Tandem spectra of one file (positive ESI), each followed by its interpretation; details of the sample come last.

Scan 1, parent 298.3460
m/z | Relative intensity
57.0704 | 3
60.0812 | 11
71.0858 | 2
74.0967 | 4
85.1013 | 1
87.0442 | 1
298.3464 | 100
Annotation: Tentative composition C20H44N+. (p = 0.80). Retention time: 5.0 min.
Peak assignments: 57.0704 C4H9+; 60.0812 C3H10N+; 71.0858 C5H11+; 74.0967 C4H12N+; 85.1013 C6H13+; 298.3464 C20H44N+ precursor

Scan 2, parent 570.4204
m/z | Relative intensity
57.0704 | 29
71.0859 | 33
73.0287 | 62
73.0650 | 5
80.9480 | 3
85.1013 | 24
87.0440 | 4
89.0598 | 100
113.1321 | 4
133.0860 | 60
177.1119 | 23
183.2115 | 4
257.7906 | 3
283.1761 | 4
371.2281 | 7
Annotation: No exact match. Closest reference: Polidocanol, CCCCCCCCCCCCOCCOCCOCCOCCOCCOCCOCCOCCOCCO ([M+NH4]+ 600.4681), shifted by -30.0470 (-C2H6). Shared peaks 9, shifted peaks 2. So [M+NH4]+ of C28H56O10. The scaffold is a hypothesis. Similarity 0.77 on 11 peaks. Retention time: 5.0 min.
Peak assignments: 57.0704 C4H9+; 71.0859 C5H11+; 73.0650 C4H9O+; 85.1013 C6H13+; 87.0440 C4H7O2+; 89.0598 C4H9O2+; 113.1321 C8H17+; 133.0860 C6H13O3+; 177.1119 C8H17O4+; 283.1761 C12H27O7+

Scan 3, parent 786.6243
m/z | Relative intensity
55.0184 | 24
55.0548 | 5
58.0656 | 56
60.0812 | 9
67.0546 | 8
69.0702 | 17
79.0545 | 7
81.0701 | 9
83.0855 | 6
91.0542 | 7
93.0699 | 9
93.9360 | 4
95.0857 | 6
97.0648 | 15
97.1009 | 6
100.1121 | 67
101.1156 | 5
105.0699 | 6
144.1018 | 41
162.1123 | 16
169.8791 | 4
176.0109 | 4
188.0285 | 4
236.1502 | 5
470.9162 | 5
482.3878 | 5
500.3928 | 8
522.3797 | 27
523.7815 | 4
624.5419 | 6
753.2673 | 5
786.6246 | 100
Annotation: Fragments are those of a DGTS or DGTA betaine lipid. Mass fits DGTS 38:5, C48H83NO7, as [M+H]+. Retention time: 5.7 min.
Peak assignments: 55.0184 C3H3O+; 55.0548 C4H7+; 58.0656 C3H8N+; 67.0546 C5H7+; 69.0702 C5H9+; 79.0545 C6H7+; 81.0701 C6H9+; 83.0855 C6H11+; 91.0542 C7H7+; 93.0699 C7H9+; 95.0857 C7H11+; 97.0648 C6H9O+; 97.1009 C7H13+; 100.1121 C6H14N+; 105.0699 C8H9+; 144.1018 C7H14NO2+; 162.1123 C7H16NO3+; 236.1502 C10H22NO5+; 500.3928 C28H54NO6+; 522.3797 C30H52NO6+; 786.6246 C48H84NO7+ precursor

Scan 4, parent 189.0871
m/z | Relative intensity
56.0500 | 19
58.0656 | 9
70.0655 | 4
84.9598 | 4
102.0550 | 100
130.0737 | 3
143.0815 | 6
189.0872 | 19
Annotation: Ion formula C7H13N2O4+; adduct and structure open. Likely class: Carboxylic acids and derivatives. Possibly formed in the source. (p = 1.00). Retention time: 0.3 min.
Peak assignments: 56.0500 C3H6N+ (C4H7NO4 lost); 58.0656 C3H8N+ (C4H5NO4 lost); 102.0550 C4H8NO2+ (C3H5NO2 lost); 143.0815 C6H11N2O2+ (CH2O2 lost); 189.0872 C7H13N2O4+ precursor

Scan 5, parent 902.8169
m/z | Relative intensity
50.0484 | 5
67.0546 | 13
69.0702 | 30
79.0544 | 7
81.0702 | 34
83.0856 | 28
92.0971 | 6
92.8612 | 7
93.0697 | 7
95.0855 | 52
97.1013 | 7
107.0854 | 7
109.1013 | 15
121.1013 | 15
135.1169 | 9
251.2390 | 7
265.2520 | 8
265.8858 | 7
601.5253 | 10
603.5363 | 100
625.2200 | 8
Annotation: Lipid: TG 54:3 (C57H104O6, [M+NH4]+). Only the total of carbons and double bonds is known. Retention time: 6.8 min.
Peak assignments: 67.0546 C5H7+; 69.0702 C5H9+; 79.0544 C6H7+; 81.0702 C6H9+; 83.0856 C6H11+; 93.0697 C7H9+; 95.0855 C7H11+; 97.1013 C7H13+; 107.0854 C8H11+; 109.1013 C8H13+; 121.1013 C9H13+; 135.1169 C10H15+; 265.2520 C18H33O+; 603.5363 C39H71O4+

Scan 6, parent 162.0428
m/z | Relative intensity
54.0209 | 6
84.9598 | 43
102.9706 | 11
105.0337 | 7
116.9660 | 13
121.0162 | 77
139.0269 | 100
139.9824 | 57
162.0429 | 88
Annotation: Not annotated. Retention time: 4.0 min.

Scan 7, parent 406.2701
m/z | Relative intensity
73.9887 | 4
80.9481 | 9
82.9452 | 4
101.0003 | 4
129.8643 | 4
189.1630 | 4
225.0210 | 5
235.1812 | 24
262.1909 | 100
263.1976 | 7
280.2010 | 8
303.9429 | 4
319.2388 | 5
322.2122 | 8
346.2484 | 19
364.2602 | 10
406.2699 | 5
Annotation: Ion formula C22H36N3O4+; adduct and structure open. (p = 0.99). Retention time: 3.9 min.
Peak assignments: 235.1812 C14H23N2O+ (C8H13NO3 lost); 262.1909 C15H24N3O+ (C7H12O3 lost); 263.1976 C12H27N2O4+ (C10H9N lost); 280.2010 C15H26N3O2+ (C7H10O2 lost); 319.2388 C19H31N2O2+ (C3H5NO2 lost); 322.2122 C17H28N3O3+ (C5H8O lost); 346.2484 C20H32N3O2+ (C2H4O2 lost); 364.2602 C20H34N3O3+ (C2H2O lost); 406.2699 C22H36N3O4+ precursor

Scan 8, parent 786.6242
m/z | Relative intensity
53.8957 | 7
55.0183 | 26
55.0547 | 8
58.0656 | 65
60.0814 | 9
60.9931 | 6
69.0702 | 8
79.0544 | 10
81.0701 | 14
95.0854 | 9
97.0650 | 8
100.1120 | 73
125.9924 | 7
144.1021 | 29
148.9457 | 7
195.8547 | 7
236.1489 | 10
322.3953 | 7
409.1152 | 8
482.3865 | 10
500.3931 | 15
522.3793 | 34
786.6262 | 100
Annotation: [M+H]+ of DGTS 38:5, C48H83NO7 (rule-based lipid annotation). Retention time: 5.2 min.
Peak assignments: 55.0183 C3H3O+; 55.0547 C4H7+; 58.0656 C3H8N+; 69.0702 C5H9+; 79.0544 C6H7+; 81.0701 C6H9+; 95.0854 C7H11+; 97.0650 C6H9O+; 100.1120 C6H14N+; 144.1021 C7H14NO2+; 236.1489 C10H22NO5+; 482.3865 C28H52NO5+; 500.3931 C28H54NO6+; 522.3793 C30H52NO6+; 786.6262 C48H84NO7+ precursor

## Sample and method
Source given for the study: environmental samples
MS platform: Q Exactive
Preparation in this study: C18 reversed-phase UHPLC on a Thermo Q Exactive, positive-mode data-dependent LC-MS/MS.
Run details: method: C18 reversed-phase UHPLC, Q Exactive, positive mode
Study: EMP 500 Metabolomics
Keywords: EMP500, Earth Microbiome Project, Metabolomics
